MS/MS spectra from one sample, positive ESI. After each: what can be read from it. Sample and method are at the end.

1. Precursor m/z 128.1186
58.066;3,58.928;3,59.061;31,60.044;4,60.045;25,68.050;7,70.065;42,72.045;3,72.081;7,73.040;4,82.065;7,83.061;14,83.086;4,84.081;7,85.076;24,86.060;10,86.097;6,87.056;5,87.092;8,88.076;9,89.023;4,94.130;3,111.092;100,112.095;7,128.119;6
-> Composition C6H14N3+; not identified further. Confidence 1.00. Observed at 6.8 min.
Possible structures for C6H13N3 [M+H]+ (probability): 0.10 2-(2-methyl-4,5-dihydroimidazol-1-yl)ethanamine, CC1=NCCN1CCN; 0.90 other
Peak assignments: 59.061 = C2H7N2+ (loss of C4H7N); 68.050 = C4H6N+ (loss of C2H8N2); 70.065 = C4H8N+ (loss of C2H6N2); 72.081 = C4H10N+ (loss of C2H4N2); 82.065 = C5H8N+ (loss of CH6N2); 83.061 = C4H7N2+ (loss of C2H7N); 84.081 = C5H10N+ (loss of CH4N2); 85.076 = C4H9N2+ (loss of C2H5N); 86.097 = C5H12N+ (loss of CH2N2); 87.092 = C4H11N2+ (loss of C2H3N); 111.092 = C6H11N2+ (loss of NH3); 128.119 = C6H14N3+ (precursor)

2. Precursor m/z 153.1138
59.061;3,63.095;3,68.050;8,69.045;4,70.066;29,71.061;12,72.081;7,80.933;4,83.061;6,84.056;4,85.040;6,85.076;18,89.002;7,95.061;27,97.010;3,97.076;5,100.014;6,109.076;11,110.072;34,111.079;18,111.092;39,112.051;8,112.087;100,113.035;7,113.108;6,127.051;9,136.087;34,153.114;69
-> Composition C7H13N4+; not identified further. Confidence 0.98. Observed at 7.1 min.
Peak assignments: 68.050 = C4H6N+ (loss of C3H7N3); 69.045 = C3H5N2+ (loss of C4H8N2); 70.066 = C4H8N+ (loss of C3H5N3); 71.061 = C3H7N2+ (loss of C4H6N2); 72.081 = C4H10N+ (loss of C3H3N3); 83.061 = C4H7N2+ (loss of C3H6N2); 85.076 = C4H9N2+ (loss of C3H4N2); 95.061 = C5H7N2+ (loss of C2H6N2); 97.076 = C5H9N2+ (loss of C2H4N2); 109.076 = C6H9N2+ (loss of CH4N2); 110.072 = C5H8N3+ (loss of C2H5N); 111.092 = C6H11N2+ (loss of CH2N2); 112.087 = C5H10N3+ (loss of C2H3N); 113.108 = C6H13N2+ (loss of CN2); 136.087 = C7H10N3+ (loss of NH3); 153.114 = C7H13N4+ (precursor)

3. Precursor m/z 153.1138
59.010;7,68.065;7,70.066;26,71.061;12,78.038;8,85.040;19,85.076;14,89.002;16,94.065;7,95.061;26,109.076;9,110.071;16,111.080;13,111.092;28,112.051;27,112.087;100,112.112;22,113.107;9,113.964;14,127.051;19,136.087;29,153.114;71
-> Composition C7H13N4+; not identified further. Confidence 0.99. Observed at 6.9 min.
Peak assignments: 70.066 = C4H8N+ (loss of C3H5N3); 71.061 = C3H7N2+ (loss of C4H6N2); 85.076 = C4H9N2+ (loss of C3H4N2); 94.065 = C6H8N+ (loss of CH5N3); 95.061 = C5H7N2+ (loss of C2H6N2); 109.076 = C6H9N2+ (loss of CH4N2); 110.071 = C5H8N3+ (loss of C2H5N); 111.092 = C6H11N2+ (loss of CH2N2); 112.087 = C5H10N3+ (loss of C2H3N); 113.107 = C6H13N2+ (loss of CN2); 136.087 = C7H10N3+ (loss of NH3); 153.114 = C7H13N4+ (precursor)

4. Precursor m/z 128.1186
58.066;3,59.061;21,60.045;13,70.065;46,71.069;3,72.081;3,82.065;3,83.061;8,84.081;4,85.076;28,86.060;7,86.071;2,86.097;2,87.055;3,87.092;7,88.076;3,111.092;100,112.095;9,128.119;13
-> Composition C6H14N3+; not identified further. Confidence 1.00. Observed at 7.0 min.
Possible structures for C6H13N3 [M+H]+ (probability): 0.10 2-(2-methyl-4,5-dihydroimidazol-1-yl)ethanamine, CC1=NCCN1CCN; 0.90 other
Peak assignments: 59.061 = C2H7N2+ (loss of C4H7N); 70.065 = C4H8N+ (loss of C2H6N2); 83.061 = C4H7N2+ (loss of C2H7N); 85.076 = C4H9N2+ (loss of C2H5N); 87.092 = C4H11N2+ (loss of C2H3N); 111.092 = C6H11N2+ (loss of NH3); 128.119 = C6H14N3+ (precursor)

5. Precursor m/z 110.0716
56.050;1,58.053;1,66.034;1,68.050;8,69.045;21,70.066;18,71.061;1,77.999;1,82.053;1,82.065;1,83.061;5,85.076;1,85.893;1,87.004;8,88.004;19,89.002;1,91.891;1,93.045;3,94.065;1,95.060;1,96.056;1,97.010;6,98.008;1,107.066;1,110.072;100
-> Composition C5H8N3+; not identified further. Confidence 1.00. Observed at 7.1 min.
Peak assignments: 56.050 = C3H6N+ (loss of C2H2N2); 68.050 = C4H6N+ (loss of CH2N2); 69.045 = C3H5N2+ (loss of C2H3N); 70.066 = C4H8N+ (loss of CN2); 71.061 = C3H7N2+ (loss of C2HN); 83.061 = C4H7N2+ (loss of HCN); 93.045 = C5H5N2+ (loss of NH3); 96.056 = C4H6N3+ (loss of CH2); 110.072 = C5H8N3+ (precursor)

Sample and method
Sample origin: Homo sapiens
Mass spectrometer: Q Exactive
Run details: material: serum
Data set: U19 T1000 Serum Untargeted Metabolomics
